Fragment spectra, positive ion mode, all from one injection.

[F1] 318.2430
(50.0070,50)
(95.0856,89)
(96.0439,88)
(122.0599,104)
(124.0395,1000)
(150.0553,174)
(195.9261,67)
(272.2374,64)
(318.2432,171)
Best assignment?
Fragment formulas: 272.2374 C19H30N+, 150.0553 C8H8NO2+, 124.0395 C6H6NO2+, 122.0599 C7H8NO+, 96.0439 C5H6NO+, 95.0856 C7H11+. The ion is C20H32NO2+. Elutes at 452 s.

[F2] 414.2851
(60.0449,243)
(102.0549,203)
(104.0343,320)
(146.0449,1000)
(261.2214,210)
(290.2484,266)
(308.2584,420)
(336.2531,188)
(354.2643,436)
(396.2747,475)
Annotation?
Peaks explained: 396.2747 C22H38NO5+, 354.2643 C20H36NO4+, 308.2584 C19H34NO2+, 146.0449 C5H8NO4+. C22H40NO6+; most likely C22H39NO6 as [M+H]+. No structure assigned. Elutes at 451 s.
Ranked candidates: 4-acetyloxy-2-amino-3,5,14-trihydroxyicos-6-enoic acid, CCCCCCC(O)CCCCCCC=CC(O)C(OC(C)=O)C(O)C(N)C(=O)O as [M+H-H2O]+ 0.09 | Sphingofungin C, CCCCCCC(O)CCCCCCC=CC(OC(C)=O)C(O)C(O)C(N)C(=O)O as [M+H-H2O]+ 0.07 | sphingofungin C2, CCCCCCCC=CCCCCC=CC(OC(C)=O)C(O)C(O)C(N)C(=O)O as [M+H]+ 0.03 | other 0.81

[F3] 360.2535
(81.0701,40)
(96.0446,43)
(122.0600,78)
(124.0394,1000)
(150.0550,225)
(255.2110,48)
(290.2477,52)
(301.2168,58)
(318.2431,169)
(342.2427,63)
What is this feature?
Main product ions: 318.2431 C20H32NO2+, 150.0550 C8H8NO2+, 124.0394 C6H6NO2+, 122.0600 C7H8NO+. The ion is C22H34NO3+. Elutes at 451 s.

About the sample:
Acquired on: Q Exactive
Preparation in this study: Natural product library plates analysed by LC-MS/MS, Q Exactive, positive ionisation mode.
Material: natural product library plate
Method: Q Exactive, positive mode
Project: NIH NPAC ACONN Natural Products - Q-Exactive - Positive
